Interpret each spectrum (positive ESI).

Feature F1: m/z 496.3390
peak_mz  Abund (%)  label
60.0814  9  C3H10N+
86.0970  31  C5H12N+
104.1075  74  C5H14NO+
124.9993  14
184.0731  100  C9H12O4+•
Call: Level 3: LPC 16:0 | C24H50NO7P | [M+H]+.

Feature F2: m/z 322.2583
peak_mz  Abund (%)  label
71.0493  10  C4H7O+
81.0706  6  C6H9+
85.1014  6  C6H13+
95.0860  8  C7H11+
113.0961  5  C7H13O+
155.1432  100  C10H19O+
156.1458  5
281.0539  8
283.0323  11
299.0631  31
Call: Likely formula C16H32O5 ([M+NH4]+, ion C16H36NO5+).

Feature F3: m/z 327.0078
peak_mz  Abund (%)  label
98.9841  100
174.9919  6  C3H9ClO4P+
Call: The ion is C9H19Cl3O4P+.
Chance of each structure for C9H18Cl3O4P [M+H]+: Tris(1-chloro-2-propyl)phosphate, CC(CCl)OP(=O)(OC(C)CCl)OC(C)CCl 28%; bis(1-chloropropan-2-yl) 2-chloropropyl phosphate, CC(Cl)COP(=O)(OC(C)CCl)OC(C)CCl 5%; Tris(2-chloropropyl) phosphate, CC(Cl)COP(=O)(OCC(C)Cl)OCC(C)Cl 4%; other 63%

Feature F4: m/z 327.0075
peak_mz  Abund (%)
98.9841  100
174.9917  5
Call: The ion is C9H19Cl3O4P+. Likely class: Organic phosphoric acids and derivatives.
Chance of each structure for C9H18Cl3O4P [M+H]+: Tris(1-chloro-2-propyl)phosphate, CC(CCl)OP(=O)(OC(C)CCl)OC(C)CCl 28%; bis(1-chloropropan-2-yl) 2-chloropropyl phosphate, CC(Cl)COP(=O)(OC(C)CCl)OC(C)CCl 5%; Tris(2-chloropropyl) phosphate, CC(Cl)COP(=O)(OCC(C)Cl)OCC(C)Cl 4%; other 63%

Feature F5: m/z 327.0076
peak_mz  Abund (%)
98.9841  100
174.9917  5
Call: The ion is C9H19Cl3O4P+.
Chance of each structure for C9H18Cl3O4P [M+H]+: Tris(1-chloro-2-propyl)phosphate, CC(CCl)OP(=O)(OC(C)CCl)OC(C)CCl 28%; bis(1-chloropropan-2-yl) 2-chloropropyl phosphate, CC(Cl)COP(=O)(OC(C)CCl)OC(C)CCl 5%; Tris(2-chloropropyl) phosphate, CC(Cl)COP(=O)(OCC(C)Cl)OCC(C)Cl 4%; other 63%

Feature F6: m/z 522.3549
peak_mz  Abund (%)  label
60.0814  8  C3H10N+
74.0065  5
86.0970  28  C5H12N+
104.1076  62  C5H14NO+
124.9993  12
184.0731  100  C9H12O4+•
Call: [M+H]+ of LPC 18:1, C26H52NO7P (rule-based lipid annotation). Double-bond position and branching are not determined.

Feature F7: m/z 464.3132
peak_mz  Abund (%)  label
55.0549  12  C4H7+
67.0548  15  C5H7+
69.0703  13  C5H9+
70.0657  11  C4H8N+
81.0703  24  C6H9+
84.0810  23  C5H10N+
95.0859  24  C7H11+
107.0860  13  C8H11+
109.1018  14  C8H13+
121.1003  12
126.0212  46
135.1164  10  C10H15+
147.1164  13
161.1322  10  C12H17+
184.0730  18
201.1646  13  C15H21+
208.0638  11
215.1799  13  C16H23+
292.3010  100  C20H38N+
293.3016  11
310.3085  44
339.2711  11
Call: Likely formula C23H46NO6P ([M+H]+, ion C23H47NO6P+). Likely class: Glycerophospholipids.
Chance of each structure for C23H46NO6P [M+H]+: CCCCCC=CCC=CCCCCCCCCNCCOP(=O)(O)OCC(O)CO (in silico) 13%; other 87%

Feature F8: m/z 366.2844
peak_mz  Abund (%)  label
57.0705  4  C4H9+
69.0705  4  C5H9+
71.0861  16  C5H11+
81.0705  7  C6H9+
85.0653  4  C5H9O+
89.0598  6  C4H9O2+
95.0859  7  C7H11+
99.0804  14  C6H11O+
155.1432  100  C10H19O+
156.1455  4
Call: Likely formula C18H36O6 ([M+NH4]+, ion C18H40NO6+).

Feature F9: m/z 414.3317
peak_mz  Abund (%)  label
57.0705  7  C4H9+
71.0860  4  C5H11+
73.0475  14
81.0704  4  C6H9+
84.0809  100  C5H10N+
85.0290  4  C4H5O2+
91.0582  15
95.0858  6  C7H11+
101.1077  4  C5H13N2+
119.0859  13  C9H11+
129.1020  46  C6H13N2O+
130.0869  54  C6H12NO2+
147.1129  29  C6H15N2O2+
186.1223  6
204.1351  11  C8H18N3O3+
211.2044  5
301.0441  5
344.9756  16
414.3278  12
Call: Likely formula C22H43N3O4 ([M+H]+, ion C22H44N3O4+).
Chance of each structure for C22H43N3O4 [M+H]+: CCCCCCCCCCCCCC(=O)NCC(=O)NC(CCCCN)C(=O)O (in silico) 22%; other 78%

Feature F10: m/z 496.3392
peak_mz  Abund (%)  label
60.0814  8  C3H10N+
86.0970  30  C5H12N+
104.1076  73  C5H14NO+
124.9994  12  C2H6O4P+
184.0732  100  C5H15NO4P+
Call: LPC 16:0, C24H50NO7P, [M+H]+; lysophosphatidylcholine by its class-specific fragments.

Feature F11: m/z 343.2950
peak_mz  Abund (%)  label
57.0705  9  C4H9+
69.0705  6
71.0861  6  C5H11+
81.0704  6  C6H9+
83.0861  6  C6H11+
95.0859  9  C7H11+
109.1017  5  C8H13+
183.1753  4  C12H23O+
240.2309  100
240.2668  6
241.2371  6
Call: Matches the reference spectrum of Lauramidopropyl betaine. Formula C19H38N2O3, ion [M+H]+, structure CCCCCCCCCCCC(=O)NCCC[N+](C)(C)CC(=O)[O-]. Branching and double-bond position are not determined by this spectrum. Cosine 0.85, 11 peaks.

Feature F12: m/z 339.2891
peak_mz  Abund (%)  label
55.0547  53  C4H7+
56.9655  19
57.0344  18  C3H5O+
57.0704  58  C4H9+
67.0548  35  C5H7+
69.0703  100  C5H9+
71.0859  32  C5H11+
81.0704  54  C6H9+
83.0858  81  C6H11+
85.1015  18  C6H13+
93.0700  26  C7H9+
95.0857  55  C7H11+
97.0650  19  C6H9O+
97.1019  60  C7H13+
107.0857  25  C8H11+
109.1015  30  C8H13+
111.0807  16  C7H11O+
111.1170  21  C8H15+
121.1007  29  C9H13+
135.1164  30
297.0301  54
339.2924  33  precursor
Call: The ion is C21H39O3+.

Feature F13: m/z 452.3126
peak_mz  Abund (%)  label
55.0548  8  C4H7+
56.0504  5  C3H6N+
57.0705  9  C4H9+
58.0659  6  C3H8N+
67.0549  6  C5H7+
69.0710  8  C5H9+
70.0657  12  C4H8N+
81.0704  8  C6H9+
83.0859  8  C6H11+
84.0817  21  C5H10N+
95.0858  5  C7H11+
98.9841  5  H4O4P+
155.0106  5  C3H8O5P+
184.0731  10  C5H15NO4P+
280.3011  100  C19H38N+
281.3021  12
298.3097  30
300.2885  5
301.2910  13
345.3214  9
378.2794  6  C19H41NO4P+ (loss of C3H6O2)
434.3078  5
Call: Lipid LPE O-17:1 (C22H46NO6P, [M+H]+); chains and positions are not fixed.

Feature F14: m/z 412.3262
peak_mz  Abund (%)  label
55.0549  33  C4H7+
57.0705  18  C4H9+
59.0501  9  C3H7O+
67.0549  8  C5H7+
69.0706  25  C5H9+
71.0493  11  C4H7O+
81.0704  15  C6H9+
83.0860  78  C6H11+
84.0809  21
85.0653  11  C5H9O+
86.0970  8
87.0447  8  C4H7O2+
89.0599  100  C4H9O2+
95.0858  18  C7H11+
97.1012  24  C7H13+
101.0597  9  C5H9O2+
109.1017  9  C8H13+
133.0646  11  C9H9O+
133.0859  43  C6H13O3+
155.1433  9  C10H19O+
239.1473  15
243.0698  9
Call: The ion is C20H46NO7+.

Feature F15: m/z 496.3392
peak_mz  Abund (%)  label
60.0814  8  C3H10N+
86.0969  28  C5H12N+
104.1075  75  C5H14NO+
124.9992  14
184.0729  100  C9H12O4+•
Call: [M+H]+ of LPC 16:0, C24H50NO7P (rule-based lipid annotation). The spectrum gives chain length, not branching or attachment site.

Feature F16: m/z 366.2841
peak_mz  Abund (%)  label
55.0548  8  C4H7+
57.0704  24  C4H9+
67.0549  11  C5H7+
69.0704  24  C5H9+
71.0859  22  C5H11+
81.0704  23  C6H9+
83.0858  21  C6H11+
85.0651  11  C5H9O+
89.0598  19  C4H9O2+
95.0858  25  C7H11+
97.1010  15  C7H13+
99.0803  9  C6H11O+
107.0858  8  C8H11+
109.1017  8  C8H13+
121.1008  9  C9H13+
126.0547  8
137.1333  7  C10H17+
138.0551  10
144.0658  8
155.1431  100  C10H19O+
186.0759  7
268.2655  8  C17H34NO+ (loss of CH6O5)
Call: Likely formula C18H36O6 ([M+NH4]+, ion C18H40NO6+).

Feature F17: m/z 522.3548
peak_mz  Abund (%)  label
60.0814  8  C3H10N+
86.0970  27  C5H12N+
104.1076  60  C5H14NO+
124.9993  12  C2H6O4P+
184.0731  100  C5H15NO4P+
Call: LPC 18:1, C26H52NO7P, [M+H]+; lysophosphatidylcholine by its class-specific fragments. The chain is known only by its carbons and double bonds.

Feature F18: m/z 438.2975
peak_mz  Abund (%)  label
55.0548  5  C4H7+
56.0500  4  C3H6N+
57.0705  5  C4H9+
69.0703  6  C5H9+
70.0657  4  C4H8N+
81.0704  5  C6H9+
83.0859  5  C6H11+
84.0809  19  C5H10N+
155.0105  6  C3H8O5P+
266.2859  100  C18H36N+
267.2875  10
284.2938  32
364.2585  5
420.2889  5  C21H43NO5P+ (loss of H2O)
Call: Likely formula C21H44NO6P ([M+H]+, ion C21H45NO6P+).
Chance of each structure for C21H44NO6P [M+H]+: CCCCCCCCCCCCCCC=CNCCOP(=O)(O)OCC(O)CO (in silico) 6%; CCCCCCCCCCCCCCC=COCC(CO)OP(=O)(O)OCCN 5%; other 89%

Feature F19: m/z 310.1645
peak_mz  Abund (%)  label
55.0548  34  C4H7+
57.0705  56  C4H9+
59.0496  24  C3H7O+
67.0549  26  C5H7+
69.0705  37  C5H9+
71.0494  48  C4H7O+
71.0860  28  C5H11+
81.0706  40  C6H9+
83.0859  27  C6H11+
91.0541  37  C7H7+
95.0860  47  C7H11+
107.0858  28  C8H11+
109.1017  29  C8H13+
121.0280  48  C7H5O2+
123.0804  25  C8H11O+
135.0811  77  C9H11O+
136.0620  100
145.0645  68  C10H9O+
163.0757  33  C10H11O2+
205.1214  70
212.2362  49
292.2047  30
Call: The ion is C16H24NO5+.

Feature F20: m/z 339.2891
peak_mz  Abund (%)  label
55.0548  54  C4H7+
57.0339  18  C3H5O+
57.0704  58  C4H9+
67.0548  35  C5H7+
69.0703  100  C5H9+
71.0859  36  C5H11+
81.0704  57  C6H9+
83.0858  81  C6H11+
85.1014  18  C6H13+
93.0698  27  C7H9+
95.0857  54  C7H11+
97.0650  21  C6H9O+
97.1020  59  C7H13+
107.0857  23  C8H11+
109.1016  33  C8H13+
111.0807  19  C7H11O+
111.1170  21  C8H15+
114.0915  14
121.1007  30
135.1164  27  C10H15+
149.1318  16
339.2917  32  precursor
Call: Likely formula C21H40O4 ([M+H-H2O]+, ion C21H39O3+).

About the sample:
Study organism: Rattus norvegicus
Acquired on: Thermo Q Exactive HF-X Orbitrap
This injection: method: positive ion mode, reversed phase HSS T3; chromatography: Reversed phase; ACQUITY UPLC HSS T3 (100 x 2.1mm,1.8um); material: Rat H9C2 cell line
Data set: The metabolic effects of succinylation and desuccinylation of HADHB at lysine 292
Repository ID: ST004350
